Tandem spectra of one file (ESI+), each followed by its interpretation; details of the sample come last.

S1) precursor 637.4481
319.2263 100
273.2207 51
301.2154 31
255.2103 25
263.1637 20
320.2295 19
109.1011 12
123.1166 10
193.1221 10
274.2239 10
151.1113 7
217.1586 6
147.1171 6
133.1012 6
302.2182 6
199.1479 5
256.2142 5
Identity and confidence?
Ion formula C40H61O6+; adduct and structure open. (p = 0.90). Retention time: 4.4 min.
Peak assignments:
m/z 109.1011 C8H13+
m/z 123.1166 C9H15+
m/z 133.1012 C10H13+
m/z 147.1171 C11H15+
m/z 151.1113 C10H15O+
m/z 193.1221 C12H17O2+
m/z 199.1479 C15H19+
m/z 217.1586 C15H21O+
m/z 255.2103 C19H27+
m/z 263.1637 C16H23O3+
m/z 273.2207 C19H29O+
m/z 301.2154 C20H29O2+
m/z 319.2263 C20H31O3+

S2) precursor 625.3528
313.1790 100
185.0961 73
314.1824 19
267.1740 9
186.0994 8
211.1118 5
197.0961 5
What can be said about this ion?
Ion formula C40H49O6+; adduct and structure open. (p = 0.97). Retention time: 4.0 min.
Peak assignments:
m/z 185.0961 C13H13O+
m/z 197.0961 C14H13O+
m/z 211.1118 C15H15O+
m/z 267.1740 C19H23O+
m/z 313.1790 C20H25O3+

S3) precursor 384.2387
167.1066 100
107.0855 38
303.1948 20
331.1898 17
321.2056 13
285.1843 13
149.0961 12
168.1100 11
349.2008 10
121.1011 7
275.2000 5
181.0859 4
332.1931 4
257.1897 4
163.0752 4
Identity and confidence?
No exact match. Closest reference: 9-hydroxy-7-(2-hydroxypropan-2-yl)-1,4a-dimethyl-2,3,4,9,10,10a-hexahydrophenanthrene-1-carboxylic acid, CC(C)(O)c1ccc2c(c1)C(O)CC1C(C)(C(=O)O)CCCC21C ([M+NH4]+ 350.2326), shifted by +34.0055 (+H2O2). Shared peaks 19, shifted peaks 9. Likely C20H30O6, observed as [M+NH4]+. Probably two hydroxyls across a double bond; the site is not known. Treat the relationship as a lead only. Retention time: 4.2 min.
Peak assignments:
m/z 107.0855 C8H11+
m/z 121.1011 C9H13+
m/z 149.0961 C10H13O+
m/z 163.0752 C10H11O2+
m/z 167.1066 C10H15O2+
m/z 275.2000 C18H27O2+
m/z 285.1843 C19H25O2+
m/z 303.1948 C19H27O3+
m/z 321.2056 C19H29O4+
m/z 331.1898 C20H27O4+
m/z 349.2008 C20H29O5+

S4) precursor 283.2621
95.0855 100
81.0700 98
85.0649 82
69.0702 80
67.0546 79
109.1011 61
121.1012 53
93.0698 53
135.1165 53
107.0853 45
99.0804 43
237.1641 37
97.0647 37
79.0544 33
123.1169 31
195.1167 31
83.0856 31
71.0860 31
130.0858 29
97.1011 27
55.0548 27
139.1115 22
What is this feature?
Ion formula C18H35O2+; adduct and structure open. (p = 1.00). Retention time: 4.1 min.
Peak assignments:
m/z 55.0548 C4H7+
m/z 67.0546 C5H7+
m/z 69.0702 C5H9+
m/z 71.0860 C5H11+
m/z 79.0544 C6H7+
m/z 81.0700 C6H9+
m/z 83.0856 C6H11+
m/z 85.0649 C5H9O+
m/z 93.0698 C7H9+
m/z 95.0855 C7H11+
m/z 97.0647 C6H9O+
m/z 97.1011 C7H13+
m/z 99.0804 C6H11O+
m/z 107.0853 C8H11+
m/z 109.1011 C8H13+
m/z 121.1012 C9H13+
m/z 123.1169 C9H15+
m/z 135.1165 C10H15+
m/z 139.1115 C9H15O+

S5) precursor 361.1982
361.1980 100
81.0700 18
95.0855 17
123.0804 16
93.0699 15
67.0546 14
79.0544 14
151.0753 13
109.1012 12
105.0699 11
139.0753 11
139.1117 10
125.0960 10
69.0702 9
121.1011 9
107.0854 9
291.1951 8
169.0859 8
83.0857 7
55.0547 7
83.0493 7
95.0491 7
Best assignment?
Ion formula C19H30NaO5+; adduct and structure open. Another ion of the same compound would help confirm this. (p = 0.92). Retention time: 4.1 min.
Peak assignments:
m/z 55.0547 C4H7+
m/z 67.0546 C5H7+
m/z 69.0702 C5H9+
m/z 79.0544 C6H7+
m/z 81.0700 C6H9+
m/z 83.0493 C5H7O+
m/z 83.0857 C6H11+
m/z 93.0699 C7H9+
m/z 95.0491 C6H7O+
m/z 95.0855 C7H11+
m/z 105.0699 C8H9+
m/z 107.0854 C8H11+
m/z 109.1012 C8H13+
m/z 121.1011 C9H13+
m/z 123.0804 C8H11O+
m/z 125.0960 C8H13O+
m/z 139.0753 C8H11O2+
m/z 139.1117 C9H15O+
m/z 151.0753 C9H11O2+
m/z 169.0859 C9H13O3+
m/z 291.1951 C18H27O3+
m/z 361.1980 precursor

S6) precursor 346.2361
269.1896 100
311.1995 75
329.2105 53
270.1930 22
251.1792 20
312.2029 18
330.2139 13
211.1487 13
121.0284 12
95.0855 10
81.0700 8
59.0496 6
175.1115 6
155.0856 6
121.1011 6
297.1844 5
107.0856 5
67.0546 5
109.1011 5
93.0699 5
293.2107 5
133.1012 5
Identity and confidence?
Likely formula C21H28O3 ([M+NH4]+, ion C21H32NO3+). (p = 0.96). Retention time: 4.5 min.
Peak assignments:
m/z 59.0496 C3H7O+
m/z 67.0546 C5H7+
m/z 81.0700 C6H9+
m/z 93.0699 C7H9+
m/z 95.0855 C7H11+
m/z 107.0856 C8H11+
m/z 109.1011 C8H13+
m/z 121.0284 C7H5O2+
m/z 121.1011 C9H13+
m/z 133.1012 C10H13+
m/z 155.0856 C12H11+
m/z 175.1115 C12H15O+
m/z 211.1487 C16H19+
m/z 251.1792 C19H23+
m/z 269.1896 C19H25O+
m/z 293.2107 C18H29O3+
m/z 297.1844 C20H25O2+
m/z 311.1995 C21H27O2+
m/z 329.2105 C21H29O3+

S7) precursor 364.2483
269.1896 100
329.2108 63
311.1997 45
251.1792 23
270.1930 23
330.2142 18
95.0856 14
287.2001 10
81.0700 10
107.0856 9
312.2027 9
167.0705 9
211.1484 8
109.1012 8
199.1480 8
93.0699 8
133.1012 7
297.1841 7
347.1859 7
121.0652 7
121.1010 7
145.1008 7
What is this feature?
Likely formula C21H30O4 ([M+NH4]+, ion C21H34NO4+). Likely class: Prenol lipids. (p = 0.97). Retention time: 4.5 min.
Ranked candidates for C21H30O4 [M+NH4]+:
Methyl 7,15-dihydroxydehydroabietate, COC(=O)C1(C)CCCC2(C)c3ccc(C(C)(C)O)cc3C(O)CC12 0.15
something else 0.85
Peak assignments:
m/z 81.0700 C6H9+
m/z 93.0699 C7H9+
m/z 95.0856 C7H11+
m/z 107.0856 C8H11+
m/z 109.1012 C8H13+
m/z 121.1010 C9H13+
m/z 133.1012 C10H13+
m/z 145.1008 C11H13+
m/z 167.0705 C9H11O3+
m/z 199.1480 C15H19+
m/z 251.1792 C19H23+
m/z 269.1896 C19H25O+
m/z 287.2001 C19H27O2+
m/z 297.1841 C20H25O2+
m/z 311.1997 C21H27O2+
m/z 329.2108 C21H29O3+

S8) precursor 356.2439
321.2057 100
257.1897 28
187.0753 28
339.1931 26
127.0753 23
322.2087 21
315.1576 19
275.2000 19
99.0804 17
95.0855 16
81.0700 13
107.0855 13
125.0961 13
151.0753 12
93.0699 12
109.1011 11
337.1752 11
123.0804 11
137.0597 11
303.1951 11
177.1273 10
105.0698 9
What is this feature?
Likely formula C19H30O5 ([M+NH4]+, ion C19H34NO5+). (p = 0.98). Retention time: 4.1 min.
Peak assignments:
m/z 81.0700 C6H9+
m/z 93.0699 C7H9+
m/z 95.0855 C7H11+
m/z 99.0804 C6H11O+
m/z 105.0698 C8H9+
m/z 107.0855 C8H11+
m/z 109.1011 C8H13+
m/z 123.0804 C8H11O+
m/z 125.0961 C8H13O+
m/z 127.0753 C7H11O2+
m/z 151.0753 C9H11O2+
m/z 177.1273 C12H17O+
m/z 187.0753 C12H11O2+
m/z 257.1897 C18H25O+
m/z 275.2000 C18H27O2+
m/z 303.1951 C19H27O3+
m/z 321.2057 C19H29O4+

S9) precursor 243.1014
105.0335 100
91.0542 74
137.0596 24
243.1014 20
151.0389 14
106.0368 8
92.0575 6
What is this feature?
Ion formula C15H15O3+; adduct and structure open. (p = 1.00). Retention time: 4.5 min.
Peak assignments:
m/z 91.0542 C7H7+
m/z 105.0335 C7H5O+
m/z 151.0389 C8H7O3+
m/z 243.1014 precursor

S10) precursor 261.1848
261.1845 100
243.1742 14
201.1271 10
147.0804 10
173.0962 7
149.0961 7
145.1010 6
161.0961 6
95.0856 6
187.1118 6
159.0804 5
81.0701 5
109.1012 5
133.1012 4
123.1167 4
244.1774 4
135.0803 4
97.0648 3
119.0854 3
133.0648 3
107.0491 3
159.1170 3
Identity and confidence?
Likely formula C17H24O2 ([M+H]+, ion C17H25O2+). (p = 0.85). Retention time: 4.0 min.
Peak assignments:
m/z 81.0701 C6H9+
m/z 95.0856 C7H11+
m/z 97.0648 C6H9O+
m/z 107.0491 C7H7O+
m/z 109.1012 C8H13+
m/z 119.0854 C9H11+
m/z 123.1167 C9H15+
m/z 133.0648 C9H9O+
m/z 133.1012 C10H13+
m/z 135.0803 C9H11O+
m/z 145.1010 C11H13+
m/z 147.0804 C10H11O+
m/z 149.0961 C10H13O+
m/z 159.0804 C11H11O+
m/z 159.1170 C12H15+
m/z 161.0961 C11H13O+
m/z 173.0962 C12H13O+
m/z 187.1118 C13H15O+
m/z 201.1271 C14H17O+
m/z 243.1742 C17H23O+
m/z 261.1845 precursor

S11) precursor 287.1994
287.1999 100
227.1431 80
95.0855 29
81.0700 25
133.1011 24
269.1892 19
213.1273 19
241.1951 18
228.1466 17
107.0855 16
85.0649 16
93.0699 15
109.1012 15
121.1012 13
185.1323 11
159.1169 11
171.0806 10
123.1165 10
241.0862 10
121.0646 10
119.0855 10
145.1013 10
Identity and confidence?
Ion formula C19H27O2+; adduct and structure open. (p = 1.00). Retention time: 4.1 min.
Peak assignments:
m/z 81.0700 C6H9+
m/z 85.0649 C5H9O+
m/z 93.0699 C7H9+
m/z 95.0855 C7H11+
m/z 107.0855 C8H11+
m/z 109.1012 C8H13+
m/z 119.0855 C9H11+
m/z 121.1012 C9H13+
m/z 123.1165 C9H15+
m/z 133.1011 C10H13+
m/z 145.1013 C11H13+
m/z 159.1169 C12H15+
m/z 171.0806 C12H11O+
m/z 185.1323 C14H17+
m/z 213.1273 C15H17O+
m/z 227.1431 C16H19O+
m/z 241.1951 C18H25+
m/z 269.1892 C19H25O+
m/z 287.1999 precursor

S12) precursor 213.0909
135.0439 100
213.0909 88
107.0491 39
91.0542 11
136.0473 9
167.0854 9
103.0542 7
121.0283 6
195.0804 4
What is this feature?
Ion formula C14H13O2+; adduct and structure open. Likely class: Stilbenes. (p = 1.00). Retention time: 4.0 min.
Peak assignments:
m/z 91.0542 C7H7+
m/z 103.0542 C8H7+
m/z 107.0491 C7H7O+
m/z 121.0283 C7H5O2+
m/z 135.0439 C8H7O2+
m/z 167.0854 C13H11+
m/z 195.0804 C14H11O+
m/z 213.0909 precursor

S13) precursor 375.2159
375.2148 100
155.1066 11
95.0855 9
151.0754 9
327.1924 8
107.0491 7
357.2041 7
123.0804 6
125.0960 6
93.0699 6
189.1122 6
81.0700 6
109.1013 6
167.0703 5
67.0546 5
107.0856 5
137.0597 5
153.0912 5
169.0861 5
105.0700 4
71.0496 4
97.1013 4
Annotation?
Ion formula probably C22H31O5+. (p = 0.61). Retention time: 4.1 min.
Peak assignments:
m/z 67.0546 C5H7+
m/z 71.0496 C4H7O+
m/z 81.0700 C6H9+
m/z 93.0699 C7H9+
m/z 95.0855 C7H11+
m/z 97.1013 C7H13+
m/z 105.0700 C8H9+
m/z 107.0491 C7H7O+
m/z 107.0856 C8H11+
m/z 109.1013 C8H13+
m/z 123.0804 C8H11O+
m/z 125.0960 C8H13O+
m/z 151.0754 C9H11O2+
m/z 153.0912 C9H13O2+
m/z 155.1066 C9H15O2+
m/z 167.0703 C9H11O3+
m/z 169.0861 C9H13O3+
m/z 189.1122 C9H17O4+
m/z 357.2041 C22H29O4+
m/z 375.2148 precursor

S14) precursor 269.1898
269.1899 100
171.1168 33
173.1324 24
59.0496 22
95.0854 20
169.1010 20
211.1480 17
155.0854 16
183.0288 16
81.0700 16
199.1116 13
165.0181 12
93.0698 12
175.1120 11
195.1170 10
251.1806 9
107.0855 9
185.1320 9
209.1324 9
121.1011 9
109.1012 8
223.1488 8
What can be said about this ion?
Ion formula probably C19H25O+. (p = 0.79). Retention time: 4.4 min.
Peak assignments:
m/z 59.0496 C3H7O+
m/z 81.0700 C6H9+
m/z 93.0698 C7H9+
m/z 95.0854 C7H11+
m/z 107.0855 C8H11+
m/z 109.1012 C8H13+
m/z 121.1011 C9H13+
m/z 155.0854 C12H11+
m/z 169.1010 C13H13+
m/z 171.1168 C13H15+
m/z 173.1324 C13H17+
m/z 175.1120 C12H15O+
m/z 185.1320 C14H17+
m/z 195.1170 C15H15+
m/z 199.1116 C14H15O+
m/z 209.1324 C16H17+
m/z 211.1480 C16H19+
m/z 223.1488 C17H19+
m/z 251.1806 C19H23+
m/z 269.1899 precursor

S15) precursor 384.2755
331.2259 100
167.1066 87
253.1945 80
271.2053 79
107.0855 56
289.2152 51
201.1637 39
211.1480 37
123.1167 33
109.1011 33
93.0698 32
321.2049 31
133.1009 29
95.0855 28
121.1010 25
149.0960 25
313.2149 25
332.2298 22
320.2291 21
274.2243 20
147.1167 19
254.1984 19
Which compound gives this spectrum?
Likely formula C21H34O5 ([M+NH4]+, ion C21H38NO5+). (p = 0.98). Retention time: 4.4 min.
Ranked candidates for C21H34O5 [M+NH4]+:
COC(=O)C1(C)CCCC2(C)C1CCC13OC(CC21)C(O)(C(C)C)C3O 0.21
COC(=O)C1(C)CCCC2(C)C1CCC1(O)C2CC2OC2(C(C)C)C1O 0.06
COC(=O)C1(C)CCCC2(C)C1CCC1(O)C2CC(O)C2(C(C)C)OC12 0.04
COC(=O)C1(C)CCCC2(C)C1CC(O)C13OC1C(O)(C(C)C)CCC23 0.03
something else 0.66
Peak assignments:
m/z 93.0698 C7H9+
m/z 95.0855 C7H11+
m/z 107.0855 C8H11+
m/z 109.1011 C8H13+
m/z 121.1010 C9H13+
m/z 123.1167 C9H15+
m/z 133.1009 C10H13+
m/z 147.1167 C11H15+
m/z 149.0960 C10H13O+
m/z 167.1066 C10H15O2+
m/z 201.1637 C15H21+
m/z 211.1480 C16H19+
m/z 253.1945 C19H25+
m/z 271.2053 C19H27O+
m/z 289.2152 C19H29O2+
m/z 313.2149 C21H29O2+
m/z 321.2049 C19H29O4+
m/z 331.2259 C21H31O3+

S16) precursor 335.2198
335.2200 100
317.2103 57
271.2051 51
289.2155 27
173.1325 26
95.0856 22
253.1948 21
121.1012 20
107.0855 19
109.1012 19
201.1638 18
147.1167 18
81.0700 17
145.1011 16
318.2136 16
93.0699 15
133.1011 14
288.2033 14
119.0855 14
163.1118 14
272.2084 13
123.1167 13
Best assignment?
Ion formula C20H31O4+; adduct and structure open. (p = 1.00). Retention time: 4.2 min.
Peak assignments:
m/z 81.0700 C6H9+
m/z 93.0699 C7H9+
m/z 95.0856 C7H11+
m/z 107.0855 C8H11+
m/z 109.1012 C8H13+
m/z 119.0855 C9H11+
m/z 121.1012 C9H13+
m/z 123.1167 C9H15+
m/z 133.1011 C10H13+
m/z 145.1011 C11H13+
m/z 147.1167 C11H15+
m/z 163.1118 C11H15O+
m/z 173.1325 C13H17+
m/z 201.1638 C15H21+
m/z 253.1948 C19H25+
m/z 271.2051 C19H27O+
m/z 289.2155 C19H29O2+
m/z 317.2103 C20H29O3+
m/z 335.2200 precursor

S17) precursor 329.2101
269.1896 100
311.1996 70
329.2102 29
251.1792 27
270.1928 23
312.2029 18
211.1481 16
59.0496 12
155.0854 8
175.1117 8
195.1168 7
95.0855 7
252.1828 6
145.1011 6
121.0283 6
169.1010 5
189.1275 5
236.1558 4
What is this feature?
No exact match. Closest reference: 9-hydroxy-7-(2-hydroxypropan-2-yl)-1,4a-dimethyl-2,3,4,9,10,10a-hexahydrophenanthrene-1-carboxylic acid, CC(C)(O)c1ccc2c(c1)C(O)CC1C(C)(C(=O)O)CCCC21C ([M+H-H2O]+ 315.1955), shifted by +14.0157 (+CH2). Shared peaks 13, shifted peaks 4. Ion formula C21H29O3+. Suggests one more CH2 (methylated form or homolog). The formula is firmer than the structure. Retention time: 4.5 min.
Peak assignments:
m/z 59.0496 C3H7O+
m/z 95.0855 C7H11+
m/z 145.1011 C11H13+
m/z 155.0854 C12H11+
m/z 169.1010 C13H13+
m/z 175.1117 C12H15O+
m/z 189.1275 C13H17O+
m/z 195.1168 C15H15+
m/z 211.1481 C16H19+
m/z 251.1792 C19H23+
m/z 269.1896 C19H25O+
m/z 311.1996 C21H27O2+
m/z 329.2102 precursor

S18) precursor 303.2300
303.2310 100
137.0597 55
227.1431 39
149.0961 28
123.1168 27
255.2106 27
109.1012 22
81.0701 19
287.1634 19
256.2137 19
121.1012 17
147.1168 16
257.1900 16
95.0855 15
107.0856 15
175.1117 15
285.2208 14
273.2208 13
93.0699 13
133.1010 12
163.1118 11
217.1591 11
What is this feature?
Ion formula C20H31O2+; adduct and structure open. (p = 1.00). Retention time: 4.1 min.
Peak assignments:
m/z 81.0701 C6H9+
m/z 93.0699 C7H9+
m/z 95.0855 C7H11+
m/z 107.0856 C8H11+
m/z 109.1012 C8H13+
m/z 121.1012 C9H13+
m/z 123.1168 C9H15+
m/z 133.1010 C10H13+
m/z 147.1168 C11H15+
m/z 149.0961 C10H13O+
m/z 163.1118 C11H15O+
m/z 175.1117 C12H15O+
m/z 217.1591 C15H21O+
m/z 255.2106 C19H27+
m/z 257.1900 C18H25O+
m/z 273.2208 C19H29O+
m/z 285.2208 C20H29O+
m/z 303.2310 precursor

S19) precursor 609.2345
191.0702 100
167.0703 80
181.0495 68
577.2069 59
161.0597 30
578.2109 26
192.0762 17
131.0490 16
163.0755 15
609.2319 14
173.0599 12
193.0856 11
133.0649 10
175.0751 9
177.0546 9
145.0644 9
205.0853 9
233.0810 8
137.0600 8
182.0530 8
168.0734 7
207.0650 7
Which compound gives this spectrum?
Ion formula probably C33H37O11+. (p = 0.51). Retention time: 4.1 min.
Peak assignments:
m/z 131.0490 C9H7O+
m/z 133.0649 C9H9O+
m/z 145.0644 C10H9O+
m/z 161.0597 C10H9O2+
m/z 163.0755 C10H11O2+
m/z 167.0703 C9H11O3+
m/z 173.0599 C11H9O2+
m/z 175.0751 C11H11O2+
m/z 177.0546 C10H9O3+
m/z 181.0495 C9H9O4+
m/z 191.0702 C11H11O3+
m/z 193.0856 C11H13O3+
m/z 205.0853 C12H13O3+
m/z 207.0650 C11H11O4+
m/z 233.0810 C13H13O4+
m/z 577.2069 C32H33O10+
m/z 609.2319 precursor

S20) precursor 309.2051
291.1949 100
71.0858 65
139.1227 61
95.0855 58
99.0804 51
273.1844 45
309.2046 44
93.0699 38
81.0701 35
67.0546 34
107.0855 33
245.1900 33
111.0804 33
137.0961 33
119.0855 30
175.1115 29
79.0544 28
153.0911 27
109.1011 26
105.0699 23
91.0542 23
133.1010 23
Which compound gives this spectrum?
Ion formula C18H29O4+; adduct and structure open. (p = 1.00). Retention time: 4.5 min.
Peak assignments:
m/z 67.0546 C5H7+
m/z 71.0858 C5H11+
m/z 79.0544 C6H7+
m/z 81.0701 C6H9+
m/z 91.0542 C7H7+
m/z 93.0699 C7H9+
m/z 95.0855 C7H11+
m/z 99.0804 C6H11O+
m/z 105.0699 C8H9+
m/z 107.0855 C8H11+
m/z 109.1011 C8H13+
m/z 111.0804 C7H11O+
m/z 119.0855 C9H11+
m/z 133.1010 C10H13+
m/z 137.0961 C9H13O+
m/z 153.0911 C9H13O2+
m/z 175.1115 C12H15O+
m/z 245.1900 C17H25O+
m/z 273.1844 C18H25O2+
m/z 291.1949 C18H27O3+
m/z 309.2046 precursor

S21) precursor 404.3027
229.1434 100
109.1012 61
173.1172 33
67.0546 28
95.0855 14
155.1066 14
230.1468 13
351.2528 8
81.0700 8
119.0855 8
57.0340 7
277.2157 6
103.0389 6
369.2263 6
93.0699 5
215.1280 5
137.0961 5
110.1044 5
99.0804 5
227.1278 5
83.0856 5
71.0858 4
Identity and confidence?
Likely formula C21H38O6 ([M+NH4]+, ion C21H42NO6+). (p = 0.97). Retention time: 4.4 min.
Peak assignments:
m/z 57.0340 C3H5O+
m/z 67.0546 C5H7+
m/z 71.0858 C5H11+
m/z 81.0700 C6H9+
m/z 83.0856 C6H11+
m/z 93.0699 C7H9+
m/z 95.0855 C7H11+
m/z 99.0804 C6H11O+
m/z 103.0389 C4H7O3+
m/z 109.1012 C8H13+
m/z 119.0855 C9H11+
m/z 137.0961 C9H13O+
m/z 155.1066 C9H15O2+
m/z 173.1172 C9H17O3+
m/z 215.1280 C11H19O4+
m/z 229.1434 C12H21O4+
m/z 277.2157 C18H29O2+
m/z 351.2528 C21H35O4+

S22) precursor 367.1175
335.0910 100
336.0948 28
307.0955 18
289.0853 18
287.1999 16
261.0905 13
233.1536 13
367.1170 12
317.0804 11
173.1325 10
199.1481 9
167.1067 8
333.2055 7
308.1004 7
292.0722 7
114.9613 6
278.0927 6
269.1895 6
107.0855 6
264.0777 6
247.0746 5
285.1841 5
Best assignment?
Likely formula C21H18O6 ([M+H]+, ion C21H19O6+). (p = 0.94). Retention time: 4.3 min.
Peak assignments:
m/z 107.0855 C8H11+
m/z 247.0746 C17H11O2+
m/z 261.0905 C18H13O2+
m/z 289.0853 C19H13O3+
m/z 307.0955 C19H15O4+
m/z 317.0804 C20H13O4+
m/z 335.0910 C20H15O5+
m/z 367.1170 precursor

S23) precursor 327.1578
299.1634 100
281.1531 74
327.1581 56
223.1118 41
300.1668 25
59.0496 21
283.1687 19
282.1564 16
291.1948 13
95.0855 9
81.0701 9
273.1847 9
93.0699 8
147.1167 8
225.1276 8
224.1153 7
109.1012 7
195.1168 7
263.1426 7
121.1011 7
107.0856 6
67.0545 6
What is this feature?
Ion formula C20H23O4+; adduct and structure open. (p = 1.00). Retention time: 4.2 min.
Ranked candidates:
CC12CCCC3(C)C1=C(OC2=O)C(=O)c1cc(C(C)(C)O)ccc13 as [M+H]+ 0.32
Cc1c2c3c(cc(=O)c1C)CCC14C(=O)OC(CC1C)C(C2)C34O as [M+H]+ 0.06
CC1(C(=O)O)CCCC2(C)C1=C(O)C(=O)c1cc(C(C)(C)O)ccc12 as [M+H-H2O]+ 0.05
Cc1cc(=O)c(C)c2c3c1CC1C4CC(C)C(CC2)(C(=O)O4)C31O as [M+H]+ 0.05
something else 0.52
Peak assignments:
m/z 59.0496 C3H7O+
m/z 67.0545 C5H7+
m/z 81.0701 C6H9+
m/z 93.0699 C7H9+
m/z 95.0855 C7H11+
m/z 107.0856 C8H11+
m/z 109.1012 C8H13+
m/z 121.1011 C9H13+
m/z 147.1167 C11H15+
m/z 195.1168 C15H15+
m/z 223.1118 C16H15O+
m/z 225.1276 C16H17O+
m/z 263.1426 C19H19O+
m/z 281.1531 C19H21O2+
m/z 283.1687 C19H23O2+
m/z 299.1634 C19H23O3+
m/z 327.1581 precursor

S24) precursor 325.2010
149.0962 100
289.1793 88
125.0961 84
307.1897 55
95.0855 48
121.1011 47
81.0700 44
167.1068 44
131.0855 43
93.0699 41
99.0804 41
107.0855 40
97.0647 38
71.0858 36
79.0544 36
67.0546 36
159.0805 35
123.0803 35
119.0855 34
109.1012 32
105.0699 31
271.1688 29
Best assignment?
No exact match. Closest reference: FA 18:4;O ([M+H]+ 293.2111), shifted by +31.9898 (+O2). 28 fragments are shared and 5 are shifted. Ion C18H29O5+, neutral C18H28O5. The scaffold is a hypothesis. Retention time: 4.3 min.
Peak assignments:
m/z 67.0546 C5H7+
m/z 79.0544 C6H7+
m/z 81.0700 C6H9+
m/z 93.0699 C7H9+
m/z 95.0855 C7H11+
m/z 97.0647 C6H9O+
m/z 105.0699 C8H9+
m/z 107.0855 C8H11+
m/z 109.1012 C8H13+
m/z 119.0855 C9H11+
m/z 121.1011 C9H13+
m/z 123.0803 C8H11O+
m/z 125.0961 C8H13O+
m/z 131.0855 C10H11+
m/z 149.0962 C10H13O+
m/z 167.1068 C10H15O2+
m/z 289.1793 C18H25O3+
m/z 307.1897 C18H27O4+

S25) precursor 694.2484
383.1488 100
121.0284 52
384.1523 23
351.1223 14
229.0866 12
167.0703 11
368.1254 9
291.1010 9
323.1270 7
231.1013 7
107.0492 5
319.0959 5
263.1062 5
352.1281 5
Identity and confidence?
Likely formula C36H36O13 ([M+NH4]+, ion C36H40NO13+). (p = 0.93). Retention time: 4.1 min.
Peak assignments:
m/z 107.0492 C7H7O+
m/z 121.0284 C7H5O2+
m/z 167.0703 C9H11O3+
m/z 229.0866 C14H13O3+
m/z 231.1013 C14H15O3+
m/z 263.1062 C18H15O2+
m/z 291.1010 C19H15O3+
m/z 319.0959 C20H15O4+
m/z 323.1270 C20H19O4+
m/z 351.1223 C21H19O5+
m/z 383.1488 C22H23O6+

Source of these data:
Species: Mus musculus
Instrument: Q Exactive
Preparation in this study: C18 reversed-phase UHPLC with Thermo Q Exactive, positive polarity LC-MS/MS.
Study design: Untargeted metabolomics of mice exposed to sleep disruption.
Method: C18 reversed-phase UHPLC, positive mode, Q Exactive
Treatment: sleep disruption (group not specified)
Strain: C57BL/6N
Study: ONR MouseStudy
Keywords: Sleep disruption
MassIVE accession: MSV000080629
